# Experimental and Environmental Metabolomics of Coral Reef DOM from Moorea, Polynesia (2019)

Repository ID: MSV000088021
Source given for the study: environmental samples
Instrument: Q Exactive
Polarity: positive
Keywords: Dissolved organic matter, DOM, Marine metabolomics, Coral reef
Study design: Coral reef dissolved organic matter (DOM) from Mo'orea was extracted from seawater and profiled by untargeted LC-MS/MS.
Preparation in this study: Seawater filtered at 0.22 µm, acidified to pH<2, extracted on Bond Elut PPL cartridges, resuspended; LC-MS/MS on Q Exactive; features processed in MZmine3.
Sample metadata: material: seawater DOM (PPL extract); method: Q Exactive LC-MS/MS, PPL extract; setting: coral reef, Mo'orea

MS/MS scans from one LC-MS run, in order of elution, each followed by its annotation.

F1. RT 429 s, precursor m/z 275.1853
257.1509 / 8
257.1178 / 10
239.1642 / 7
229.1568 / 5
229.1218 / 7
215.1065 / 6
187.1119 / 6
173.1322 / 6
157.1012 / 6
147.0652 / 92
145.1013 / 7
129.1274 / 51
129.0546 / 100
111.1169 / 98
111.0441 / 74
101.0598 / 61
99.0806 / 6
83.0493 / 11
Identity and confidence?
Likely formula C14H26O5 ([M+H]+, ion C14H27O5+). (p = 0.99).
Fragment ions: 83.0493 C5H7O+ | 99.0806 C6H11O+ | 101.0598 C5H9O2+ | 111.0441 C6H7O2+ | 111.1169 C8H15+ | 129.0546 C6H9O3+ | 129.1274 C8H17O+ | 145.1013 C11H13+ | 147.0652 C6H11O4+ | 157.1012 C12H13+ | 173.1322 C13H17+ | 187.1119 C13H15O+ loss of CH12O4 | 239.1642 C14H23O3+ loss of 2 H2O

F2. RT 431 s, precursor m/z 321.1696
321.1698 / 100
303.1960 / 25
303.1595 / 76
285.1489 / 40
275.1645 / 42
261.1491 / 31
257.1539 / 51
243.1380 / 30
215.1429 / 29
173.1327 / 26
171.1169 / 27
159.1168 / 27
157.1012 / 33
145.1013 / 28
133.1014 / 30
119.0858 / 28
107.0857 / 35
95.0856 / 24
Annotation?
Ion formula C18H25O5+; adduct and structure open. (p = 1.00).
Fragment ions: 95.0856 C7H11+ | 107.0857 C8H11+ | 119.0858 C9H11+ | 133.1014 C10H13+ | 145.1013 C11H13+ | 157.1012 C12H13+ | 159.1168 C12H15+ | 171.1169 C13H15+ | 173.1327 C13H17+ | 215.1429 C15H19O+ | 243.1380 C16H19O2+ loss of C2H6O3 | 257.1539 C17H21O2+ loss of CH2O2 + H2O | 261.1491 C16H21O3+ loss of C2H4O2 | 275.1645 C17H23O3+ loss of CH2O2 | 285.1489 C18H21O3+ loss of 2 H2O | 303.1595 C18H23O4+ loss of H2O | 321.1698 C18H25O5+ (precursor)

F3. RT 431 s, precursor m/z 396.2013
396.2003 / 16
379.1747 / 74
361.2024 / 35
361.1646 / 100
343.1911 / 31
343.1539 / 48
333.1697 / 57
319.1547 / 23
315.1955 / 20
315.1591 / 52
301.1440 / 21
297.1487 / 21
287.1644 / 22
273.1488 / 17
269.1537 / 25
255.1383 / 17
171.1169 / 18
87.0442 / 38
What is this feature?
Likely formula C20H26O7 ([M+NH4]+, ion C20H30NO7+). (p = 0.93).
Fragment ions: 87.0442 C4H7O2+ | 171.1169 C13H15+ | 255.1383 C17H19O2+ | 269.1537 C18H21O2+ | 273.1488 C17H21O3+ | 287.1644 C18H23O3+ | 297.1487 C19H21O3+ loss of CH9NO4 | 301.1440 C18H21O4+ loss of C2H9NO3 | 315.1591 C19H23O4+ loss of CH7NO3 | 319.1547 C18H23O5+ loss of C2H7NO2 | 333.1697 C19H25O5+ loss of CH5NO2 | 343.1539 C20H23O5+ loss of 2 H2O + NH3 | 361.1646 C20H25O6+ loss of H2O + NH3 | 379.1747 C20H27O7+ loss of NH3 | 396.2003 C20H30NO7+ (precursor)

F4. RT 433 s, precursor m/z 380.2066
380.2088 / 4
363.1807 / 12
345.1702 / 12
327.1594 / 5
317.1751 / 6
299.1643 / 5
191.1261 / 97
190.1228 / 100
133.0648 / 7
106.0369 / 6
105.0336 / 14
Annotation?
Ion formula C20H30NO6+; adduct and structure open. (p = 0.91).
Fragment ions: 105.0336 C7H5O+ | 133.0648 C9H9O+ | 190.1228 C12H16NO+ | 299.1643 C19H23O3+ loss of CH7NO3 | 317.1751 C19H25O4+ loss of CH5NO2 | 327.1594 C20H23O4+ loss of 2 H2O + NH3 | 345.1702 C20H25O5+ loss of H2O + NH3 | 363.1807 C20H27O6+ loss of NH3 | 380.2088 C20H30NO6+ (precursor)

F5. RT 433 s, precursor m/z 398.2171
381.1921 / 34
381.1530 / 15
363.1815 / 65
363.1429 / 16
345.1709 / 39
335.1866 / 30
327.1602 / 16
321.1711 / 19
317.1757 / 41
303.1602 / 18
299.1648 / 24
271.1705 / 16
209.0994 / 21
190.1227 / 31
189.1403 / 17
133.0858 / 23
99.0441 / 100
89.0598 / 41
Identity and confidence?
Ion formula C20H32NO7+; adduct and structure open. (p = 1.00).
Fragment ions: 89.0598 C4H9O2+ | 99.0441 C5H7O2+ | 133.0858 C6H13O3+ | 190.1227 C12H16NO+ | 299.1648 C19H23O3+ loss of CH9NO4 | 303.1602 C18H23O4+ loss of C2H9NO3 | 317.1757 C19H25O4+ loss of CH7NO3 | 327.1602 C20H23O4+ loss of H9NO3 | 363.1815 C20H27O6+ loss of H2O + NH3 | 381.1921 C20H29O7+ loss of NH3

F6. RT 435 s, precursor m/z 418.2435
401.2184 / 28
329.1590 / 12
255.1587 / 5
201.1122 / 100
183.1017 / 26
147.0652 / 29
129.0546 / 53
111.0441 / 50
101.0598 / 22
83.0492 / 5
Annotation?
Ion formula C20H36NO8+; adduct and structure open. (p = 1.00).
Fragment ions: 83.0492 C5H7O+ | 101.0598 C5H9O2+ | 111.0441 C6H7O2+ | 129.0546 C6H9O3+ | 147.0652 C6H11O4+ | 183.1017 C10H15O3+ | 201.1122 C10H17O4+ | 255.1587 C14H23O4+ | 329.1590 C16H25O7+ loss of C4H11NO | 401.2184 C20H33O8+ loss of NH3

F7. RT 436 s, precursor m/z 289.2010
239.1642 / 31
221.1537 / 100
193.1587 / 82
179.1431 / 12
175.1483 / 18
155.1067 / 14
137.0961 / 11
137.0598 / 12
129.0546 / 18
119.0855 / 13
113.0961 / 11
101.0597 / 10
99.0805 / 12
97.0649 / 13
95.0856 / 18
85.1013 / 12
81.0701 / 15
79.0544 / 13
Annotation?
Likely formula C15H28O5 ([M+H]+, ion C15H29O5+). (p = 1.00).
Fragment ions: 79.0544 C6H7+ | 81.0701 C6H9+ | 85.1013 C6H13+ | 95.0856 C7H11+ | 97.0649 C6H9O+ | 99.0805 C6H11O+ | 101.0597 C5H9O2+ | 113.0961 C7H13O+ | 119.0855 C9H11+ | 129.0546 C6H9O3+ | 137.0598 C8H9O2+ | 137.0961 C9H13O+ | 155.1067 C9H15O2+ | 175.1483 C13H19+ | 179.1431 C12H19O+ | 193.1587 C13H21O+ loss of C2H8O4 | 221.1537 C14H21O2+ loss of CH8O3 | 239.1642 C14H23O3+ loss of CH6O2

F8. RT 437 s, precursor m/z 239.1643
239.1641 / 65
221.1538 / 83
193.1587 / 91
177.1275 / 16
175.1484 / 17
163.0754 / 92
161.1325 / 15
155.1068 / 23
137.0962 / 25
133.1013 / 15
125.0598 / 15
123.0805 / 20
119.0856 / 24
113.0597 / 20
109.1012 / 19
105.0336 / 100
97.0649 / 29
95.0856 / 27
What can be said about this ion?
Ion formula C14H23O3+; adduct and structure open. (p = 1.00).
Fragment ions: 95.0856 C7H11+ | 97.0649 C6H9O+ | 105.0336 C7H5O+ | 109.1012 C8H13+ | 113.0597 C6H9O2+ | 119.0856 C9H11+ | 123.0805 C8H11O+ | 125.0598 C7H9O2+ | 133.1013 C10H13+ | 137.0962 C9H13O+ | 155.1068 C9H15O2+ loss of C5H8O | 161.1325 C12H17+ loss of C2H6O3 | 175.1484 C13H19+ loss of CH2O2 + H2O | 177.1275 C12H17O+ loss of C2H6O2 | 193.1587 C13H21O+ loss of CH2O2 | 221.1538 C14H21O2+ loss of H2O | 239.1641 C14H23O3+ (precursor)

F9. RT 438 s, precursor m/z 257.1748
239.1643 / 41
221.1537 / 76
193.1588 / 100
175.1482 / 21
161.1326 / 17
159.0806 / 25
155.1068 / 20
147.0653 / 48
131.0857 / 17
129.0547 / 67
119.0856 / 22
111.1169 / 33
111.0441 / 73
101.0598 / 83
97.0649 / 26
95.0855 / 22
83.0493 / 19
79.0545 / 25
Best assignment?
Ion formula C14H25O4+; adduct and structure open. (p = 1.00).
Fragment ions: 79.0545 C6H7+ | 83.0493 C5H7O+ | 95.0855 C7H11+ | 97.0649 C6H9O+ | 101.0598 C5H9O2+ | 111.0441 C6H7O2+ | 111.1169 C8H15+ | 119.0856 C9H11+ | 129.0547 C6H9O3+ | 131.0857 C10H11+ | 147.0653 C6H11O4+ | 155.1068 C9H15O2+ | 159.0806 C11H11O+ loss of C3H14O3 | 161.1326 C12H17+ loss of C2H8O4 | 175.1482 C13H19+ loss of CH6O4 | 193.1588 C13H21O+ loss of CH2O2 + H2O | 221.1537 C14H21O2+ loss of 2 H2O | 239.1643 C14H23O3+ loss of H2O

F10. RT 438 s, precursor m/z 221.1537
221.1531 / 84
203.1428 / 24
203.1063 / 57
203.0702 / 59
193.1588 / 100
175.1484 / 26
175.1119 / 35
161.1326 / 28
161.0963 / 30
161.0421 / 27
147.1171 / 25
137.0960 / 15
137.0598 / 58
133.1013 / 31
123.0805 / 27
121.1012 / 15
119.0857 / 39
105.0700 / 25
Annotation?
Ion formula C14H21O2+; adduct and structure open. (p = 1.00).
Fragment ions: 105.0700 C8H9+ | 119.0857 C9H11+ | 121.1012 C9H13+ | 123.0805 C8H11O+ loss of C6H10O | 133.1013 C10H13+ loss of C4H8O2 | 137.0598 C8H9O2+ loss of C6H12 | 137.0960 C9H13O+ loss of C5H8O | 147.1171 C11H15+ loss of C3H6O2 | 161.0963 C11H13O+ loss of C3H8O | 161.1326 C12H17+ loss of C2H4O2 | 175.1119 C12H15O+ loss of C2H6O | 175.1484 C13H19+ loss of CH2O2 | 193.1588 C13H21O+ loss of CO | 203.1428 C14H19O+ loss of H2O | 221.1531 C14H21O2+ (precursor)

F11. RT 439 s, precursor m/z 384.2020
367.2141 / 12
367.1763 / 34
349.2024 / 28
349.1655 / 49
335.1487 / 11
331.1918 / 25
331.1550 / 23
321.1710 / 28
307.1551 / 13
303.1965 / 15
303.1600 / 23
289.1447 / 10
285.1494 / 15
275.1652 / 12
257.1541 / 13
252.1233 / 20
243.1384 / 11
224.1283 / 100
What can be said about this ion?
Ion formula C19H30NO7+; adduct and structure open. (p = 1.00).
Fragment ions: 224.1283 C12H18NO3+ | 243.1384 C16H19O2+ | 252.1233 C13H18NO4+ | 257.1541 C17H21O2+ | 275.1652 C17H23O3+ | 285.1494 C18H21O3+ loss of CH9NO4 | 303.1600 C18H23O4+ loss of CH7NO3 | 307.1551 C17H23O5+ loss of C2H7NO2 | 331.1550 C19H23O5+ loss of 2 H2O + NH3 | 335.1487 C18H23O6+ loss of CH7NO | 349.1655 C19H25O6+ loss of H2O + NH3 | 367.1763 C19H27O7+ loss of NH3

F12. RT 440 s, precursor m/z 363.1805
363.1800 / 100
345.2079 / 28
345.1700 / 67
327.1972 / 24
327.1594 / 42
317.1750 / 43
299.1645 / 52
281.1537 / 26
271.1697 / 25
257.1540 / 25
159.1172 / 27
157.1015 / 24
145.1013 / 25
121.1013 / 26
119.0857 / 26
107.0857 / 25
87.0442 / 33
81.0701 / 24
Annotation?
Ion formula C20H27O6+; adduct and structure open. (p = 1.00).
Fragment ions: 81.0701 C6H9+ | 87.0442 C4H7O2+ | 107.0857 C8H11+ | 119.0857 C9H11+ | 121.1013 C9H13+ | 145.1013 C11H13+ | 157.1015 C12H13+ | 159.1172 C12H15+ | 257.1540 C17H21O2+ | 271.1697 C18H23O2+ loss of C2H4O4 | 281.1537 C19H21O2+ loss of CH6O4 | 299.1645 C19H23O3+ loss of CH2O2 + H2O | 317.1750 C19H25O4+ loss of CH2O2 | 327.1594 C20H23O4+ loss of 2 H2O | 345.1700 C20H25O5+ loss of H2O | 363.1800 C20H27O6+ (precursor)

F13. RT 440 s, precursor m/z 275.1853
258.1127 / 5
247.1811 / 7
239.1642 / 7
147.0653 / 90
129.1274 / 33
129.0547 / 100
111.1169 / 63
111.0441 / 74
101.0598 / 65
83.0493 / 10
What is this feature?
Likely formula C14H26O5 ([M+H]+, ion C14H27O5+). (p = 0.99).
Fragment ions: 83.0493 C5H7O+ | 101.0598 C5H9O2+ | 111.0441 C6H7O2+ | 111.1169 C8H15+ | 129.0547 C6H9O3+ | 129.1274 C8H17O+ | 147.0653 C6H11O4+ | 239.1642 C14H23O3+ loss of 2 H2O

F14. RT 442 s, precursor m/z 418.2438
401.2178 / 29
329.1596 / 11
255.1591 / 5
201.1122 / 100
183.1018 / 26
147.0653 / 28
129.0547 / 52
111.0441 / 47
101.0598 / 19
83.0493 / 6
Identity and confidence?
Ion formula C20H36NO8+; adduct and structure open. (p = 1.00).
Fragment ions: 83.0493 C5H7O+ | 101.0598 C5H9O2+ | 111.0441 C6H7O2+ | 129.0547 C6H9O3+ | 147.0653 C6H11O4+ | 183.1018 C10H15O3+ | 201.1122 C10H17O4+ | 255.1591 C14H23O4+ | 329.1596 C16H25O7+ loss of C4H11NO | 401.2178 C20H33O8+ loss of NH3

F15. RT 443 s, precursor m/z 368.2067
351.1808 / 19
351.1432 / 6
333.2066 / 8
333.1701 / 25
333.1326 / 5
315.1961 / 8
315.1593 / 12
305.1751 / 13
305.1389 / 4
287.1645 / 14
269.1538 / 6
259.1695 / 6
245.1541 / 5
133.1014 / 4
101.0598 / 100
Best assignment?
Likely formula C19H26O6 ([M+NH4]+, ion C19H30NO6+). (p = 0.92).
Fragment ions: 101.0598 C5H9O2+ | 133.1014 C10H13+ | 245.1541 C16H21O2+ | 259.1695 C17H23O2+ | 269.1538 C18H21O2+ loss of CH9NO4 | 287.1645 C18H23O3+ loss of CH7NO3 | 305.1389 C17H21O5+ loss of C2H9NO | 305.1751 C18H25O4+ loss of CH5NO2 | 315.1593 C19H23O4+ loss of 2 H2O + NH3 | 333.1701 C19H25O5+ loss of H2O + NH3 | 351.1808 C19H27O6+ loss of NH3

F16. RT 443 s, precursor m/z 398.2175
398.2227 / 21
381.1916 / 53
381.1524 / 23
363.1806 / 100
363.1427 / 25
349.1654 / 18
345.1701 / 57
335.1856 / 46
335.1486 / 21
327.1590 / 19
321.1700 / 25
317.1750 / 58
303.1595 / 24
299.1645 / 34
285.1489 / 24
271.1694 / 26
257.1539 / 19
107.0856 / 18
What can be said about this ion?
Likely formula C20H28O7 ([M+NH4]+, ion C20H32NO7+). (p = 0.98).
Fragment ions: 107.0856 C8H11+ | 257.1539 C17H21O2+ | 271.1694 C18H23O2+ | 285.1489 C18H21O3+ | 299.1645 C19H23O3+ loss of CH9NO4 | 303.1595 C18H23O4+ loss of C2H9NO3 | 317.1750 C19H25O4+ loss of CH7NO3 | 321.1700 C18H25O5+ loss of C2H7NO2 | 327.1590 C20H23O4+ loss of H9NO3 | 335.1486 C18H23O6+ loss of C2H9NO | 335.1856 C19H27O5+ loss of CH5NO2 | 345.1701 C20H25O5+ loss of 2 H2O + NH3 | 349.1654 C19H25O6+ loss of CH7NO | 363.1806 C20H27O6+ loss of H2O + NH3 | 381.1916 C20H29O7+ loss of NH3

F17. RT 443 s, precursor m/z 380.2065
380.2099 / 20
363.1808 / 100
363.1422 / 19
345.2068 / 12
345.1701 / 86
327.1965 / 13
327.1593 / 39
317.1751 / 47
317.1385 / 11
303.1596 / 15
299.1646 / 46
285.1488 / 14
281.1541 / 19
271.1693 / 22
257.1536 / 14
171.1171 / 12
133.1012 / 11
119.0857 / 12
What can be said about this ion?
Likely formula C20H26O6 ([M+NH4]+, ion C20H30NO6+). (p = 0.98).
Fragment ions: 119.0857 C9H11+ | 133.1012 C10H13+ | 171.1171 C13H15+ | 257.1536 C17H21O2+ | 271.1693 C18H23O2+ | 281.1541 C19H21O2+ loss of CH9NO4 | 285.1488 C18H21O3+ loss of C2H9NO3 | 299.1646 C19H23O3+ loss of CH7NO3 | 303.1596 C18H23O4+ loss of C2H7NO2 | 317.1385 C18H21O5+ loss of C2H9NO | 317.1751 C19H25O4+ loss of CH5NO2 | 327.1593 C20H23O4+ loss of 2 H2O + NH3 | 345.1701 C20H25O5+ loss of H2O + NH3 | 363.1808 C20H27O6+ loss of NH3 | 380.2099 C20H30NO6+ (precursor)

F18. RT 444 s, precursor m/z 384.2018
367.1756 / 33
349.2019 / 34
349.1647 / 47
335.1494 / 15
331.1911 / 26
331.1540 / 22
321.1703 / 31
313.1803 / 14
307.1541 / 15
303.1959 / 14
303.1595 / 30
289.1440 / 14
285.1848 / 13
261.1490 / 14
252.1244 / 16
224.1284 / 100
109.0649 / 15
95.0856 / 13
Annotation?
Ion formula C19H30NO7+; adduct and structure open. (p = 1.00).
Fragment ions: 95.0856 C7H11+ | 109.0649 C7H9O+ | 224.1284 C12H18NO3+ | 261.1490 C16H21O3+ | 289.1440 C17H21O4+ loss of C2H9NO3 | 303.1595 C18H23O4+ loss of CH7NO3 | 307.1541 C17H23O5+ loss of C2H7NO2 | 321.1703 C18H25O5+ loss of CH5NO2 | 331.1540 C19H23O5+ loss of 2 H2O + NH3 | 335.1494 C18H23O6+ loss of CH7NO | 349.1647 C19H25O6+ loss of H2O + NH3 | 367.1756 C19H27O7+ loss of NH3

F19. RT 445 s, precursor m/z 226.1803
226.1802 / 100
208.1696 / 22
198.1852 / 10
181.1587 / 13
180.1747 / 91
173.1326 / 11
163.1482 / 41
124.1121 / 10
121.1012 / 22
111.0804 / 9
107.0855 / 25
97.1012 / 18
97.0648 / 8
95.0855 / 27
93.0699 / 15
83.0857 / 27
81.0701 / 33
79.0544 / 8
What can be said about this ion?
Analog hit: Brassylic acid | O=C(O)CCCCCCCCCCCC(=O)O | [M+H-H2O]+ | delta -0.9840 | +HN -O. That gives C13H24NO2+. Most simply O replaced by NH (such as acid to amide), position undetermined. The formula is firmer than the structure.
Fragment ions: 79.0544 C6H7+ | 81.0701 C6H9+ | 83.0857 C6H11+ | 93.0699 C7H9+ | 95.0855 C7H11+ | 97.0648 C6H9O+ | 97.1012 C7H13+ | 107.0855 C8H11+ | 111.0804 C7H11O+ | 121.1012 C9H13+ | 124.1121 C8H14N+ | 163.1482 C12H19+ loss of CH5NO2 | 173.1326 C13H17+ loss of 2 H2O + NH3 | 180.1747 C12H22N+ loss of CH2O2 | 181.1587 C12H21O+ loss of CH3NO | 208.1696 C13H22NO+ loss of H2O | 226.1802 C13H24NO2+ (precursor)

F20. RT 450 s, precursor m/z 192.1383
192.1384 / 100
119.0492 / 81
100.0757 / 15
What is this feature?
[M+H]+ of C12H17NO: DEET, CCN(CC)C(=O)c1cccc(C)c1. Class: Benzene and substituted derivatives. (p = 0.94).
Fragment ions: 100.0757 C5H10NO+ from *C(=O)N(CC)CC | 119.0492 C8H7O+ from *C(=O)c1cccc(C)c1 | 192.1384 C12H18NO+ (precursor)
Possible structures for C12H17NO [M+H]+ (probability): DEET, CCN(CC)C(=O)c1cccc(C)c1 94% | none of these 6%

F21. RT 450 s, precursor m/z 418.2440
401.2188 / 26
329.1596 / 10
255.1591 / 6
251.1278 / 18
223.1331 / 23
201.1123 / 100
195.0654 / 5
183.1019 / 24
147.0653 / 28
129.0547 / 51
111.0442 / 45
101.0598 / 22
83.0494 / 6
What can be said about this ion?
Ion formula C20H36NO8+; adduct and structure open. (p = 1.00).
Fragment ions: 83.0494 C5H7O+ | 101.0598 C5H9O2+ | 111.0442 C6H7O2+ | 129.0547 C6H9O3+ | 147.0653 C6H11O4+ | 183.1019 C10H15O3+ | 195.0654 C10H11O4+ | 201.1123 C10H17O4+ | 223.1331 C13H19O3+ | 255.1591 C14H23O4+ | 329.1596 C16H25O7+ loss of C4H11NO

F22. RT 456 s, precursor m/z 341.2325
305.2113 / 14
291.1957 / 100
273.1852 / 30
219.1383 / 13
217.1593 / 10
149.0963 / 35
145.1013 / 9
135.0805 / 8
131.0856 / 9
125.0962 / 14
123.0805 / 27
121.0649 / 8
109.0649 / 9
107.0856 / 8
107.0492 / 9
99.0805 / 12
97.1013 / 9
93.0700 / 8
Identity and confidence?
Likely formula C19H32O5 ([M+H]+, ion C19H33O5+). (p = 0.97).
Fragment ions: 93.0700 C7H9+ | 97.1013 C7H13+ | 99.0805 C6H11O+ | 107.0492 C7H7O+ | 107.0856 C8H11+ | 109.0649 C7H9O+ | 121.0649 C8H9O+ | 123.0805 C8H11O+ | 125.0962 C8H13O+ | 131.0856 C10H11+ | 135.0805 C9H11O+ | 145.1013 C11H13+ | 149.0963 C10H13O+ | 273.1852 C18H25O2+ loss of CH8O3 | 291.1957 C18H27O3+ loss of CH6O2 | 305.2113 C19H29O3+ loss of 2 H2O

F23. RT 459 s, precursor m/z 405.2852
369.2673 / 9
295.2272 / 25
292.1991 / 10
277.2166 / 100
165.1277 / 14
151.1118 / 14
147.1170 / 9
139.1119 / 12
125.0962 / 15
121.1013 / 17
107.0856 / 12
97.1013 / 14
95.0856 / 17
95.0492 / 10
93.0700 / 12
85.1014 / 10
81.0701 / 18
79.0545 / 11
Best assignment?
Likely formula C21H40O7 ([M+H]+, ion C21H41O7+). (p = 0.81).
Fragment ions: 79.0545 C6H7+ | 81.0701 C6H9+ | 85.1014 C6H13+ | 93.0700 C7H9+ | 95.0492 C6H7O+ | 95.0856 C7H11+ | 97.1013 C7H13+ | 107.0856 C8H11+ | 121.1013 C9H13+ | 125.0962 C8H13O+ | 139.1119 C9H15O+ | 147.1170 C11H15+ | 151.1118 C10H15O+ | 165.1277 C11H17O+ | 277.2166 C18H29O2+ | 295.2272 C18H31O3+

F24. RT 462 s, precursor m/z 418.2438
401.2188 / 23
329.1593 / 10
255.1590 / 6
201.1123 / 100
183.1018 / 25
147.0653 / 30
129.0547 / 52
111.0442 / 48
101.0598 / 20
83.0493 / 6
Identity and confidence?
Ion formula C20H36NO8+; adduct and structure open. (p = 1.00).
Fragment ions: 83.0493 C5H7O+ | 101.0598 C5H9O2+ | 111.0442 C6H7O2+ | 129.0547 C6H9O3+ | 147.0653 C6H11O4+ | 183.1018 C10H15O3+ | 201.1123 C10H17O4+ | 255.1590 C14H23O4+ | 329.1593 C16H25O7+ loss of C4H11NO

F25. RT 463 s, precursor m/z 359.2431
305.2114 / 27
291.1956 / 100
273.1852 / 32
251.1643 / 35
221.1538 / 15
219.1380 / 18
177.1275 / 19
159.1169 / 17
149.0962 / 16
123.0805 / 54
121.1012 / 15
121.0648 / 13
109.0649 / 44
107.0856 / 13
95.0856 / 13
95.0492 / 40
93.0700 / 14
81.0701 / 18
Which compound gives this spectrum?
Likely formula C19H34O6 ([M+H]+, ion C19H35O6+). Class: Fatty Acyls. (p = 0.97).
Fragment ions: 81.0701 C6H9+ | 93.0700 C7H9+ | 95.0492 C6H7O+ | 95.0856 C7H11+ | 107.0856 C8H11+ | 109.0649 C7H9O+ | 121.0648 C8H9O+ | 121.1012 C9H13+ | 123.0805 C8H11O+ | 149.0962 C10H13O+ | 159.1169 C12H15+ | 177.1275 C12H17O+ | 273.1852 C18H25O2+ loss of CH10O4 | 291.1956 C18H27O3+ loss of CH8O3 | 305.2114 C19H29O3+ loss of 3 H2O

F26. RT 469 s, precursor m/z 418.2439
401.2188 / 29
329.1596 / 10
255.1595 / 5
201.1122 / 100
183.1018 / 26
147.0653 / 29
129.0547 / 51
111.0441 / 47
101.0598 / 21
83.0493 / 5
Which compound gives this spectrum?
Ion formula C20H36NO8+; adduct and structure open. (p = 1.00).
Fragment ions: 83.0493 C5H7O+ | 101.0598 C5H9O2+ | 111.0441 C6H7O2+ | 129.0547 C6H9O3+ | 147.0653 C6H11O4+ | 183.1018 C10H15O3+ | 201.1122 C10H17O4+ | 255.1595 C14H23O4+ | 329.1596 C16H25O7+ loss of C4H11NO

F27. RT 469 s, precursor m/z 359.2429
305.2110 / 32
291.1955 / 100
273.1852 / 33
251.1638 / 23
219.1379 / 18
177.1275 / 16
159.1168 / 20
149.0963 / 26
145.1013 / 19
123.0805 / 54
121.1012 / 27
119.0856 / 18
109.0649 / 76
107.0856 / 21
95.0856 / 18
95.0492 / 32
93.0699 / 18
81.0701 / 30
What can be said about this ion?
Likely formula C19H34O6 ([M+H]+, ion C19H35O6+). (p = 0.97).
Fragment ions: 81.0701 C6H9+ | 93.0699 C7H9+ | 95.0492 C6H7O+ | 95.0856 C7H11+ | 107.0856 C8H11+ | 109.0649 C7H9O+ | 119.0856 C9H11+ | 121.1012 C9H13+ | 123.0805 C8H11O+ | 145.1013 C11H13+ | 149.0963 C10H13O+ | 159.1168 C12H15+ | 177.1275 C12H17O+ | 273.1852 C18H25O2+ loss of CH10O4 | 291.1955 C18H27O3+ loss of CH8O3 | 305.2110 C19H29O3+ loss of 3 H2O

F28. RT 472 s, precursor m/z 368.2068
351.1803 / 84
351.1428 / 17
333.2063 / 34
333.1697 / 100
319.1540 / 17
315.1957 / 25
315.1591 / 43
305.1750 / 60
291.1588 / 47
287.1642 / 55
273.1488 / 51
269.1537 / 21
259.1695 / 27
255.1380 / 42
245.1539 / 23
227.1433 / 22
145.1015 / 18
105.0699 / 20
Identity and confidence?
Likely formula C19H26O6 ([M+NH4]+, ion C19H30NO6+). (p = 0.97).
Fragment ions: 105.0699 C8H9+ | 145.1015 C11H13+ | 227.1433 C16H19O+ | 245.1539 C16H21O2+ | 255.1380 C17H19O2+ | 259.1695 C17H23O2+ | 269.1537 C18H21O2+ loss of CH9NO4 | 273.1488 C17H21O3+ loss of C2H9NO3 | 287.1642 C18H23O3+ loss of CH7NO3 | 291.1588 C17H23O4+ loss of C2H7NO2 | 305.1750 C18H25O4+ loss of CH5NO2 | 315.1591 C19H23O4+ loss of 2 H2O + NH3 | 319.1540 C18H23O5+ loss of CH7NO | 333.1697 C19H25O5+ loss of H2O + NH3 | 351.1803 C19H27O6+ loss of NH3

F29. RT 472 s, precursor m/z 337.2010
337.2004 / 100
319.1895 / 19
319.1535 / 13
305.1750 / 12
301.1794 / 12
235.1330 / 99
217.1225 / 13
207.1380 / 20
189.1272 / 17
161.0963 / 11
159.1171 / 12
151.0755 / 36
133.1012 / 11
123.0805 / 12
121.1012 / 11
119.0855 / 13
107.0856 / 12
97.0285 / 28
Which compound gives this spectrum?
Ion formula C19H29O5+; adduct and structure open. (p = 1.00).
Fragment ions: 97.0285 C5H5O2+ | 107.0856 C8H11+ | 119.0855 C9H11+ | 121.1012 C9H13+ | 123.0805 C8H11O+ | 133.1012 C10H13+ | 151.0755 C9H11O2+ | 159.1171 C12H15+ | 161.0963 C11H13O+ | 189.1272 C13H17O+ | 207.1380 C13H19O2+ | 217.1225 C14H17O2+ | 235.1330 C14H19O3+ | 301.1794 C19H25O3+ loss of 2 H2O | 305.1750 C18H25O4+ loss of CH4O | 337.2004 C19H29O5+ (precursor)
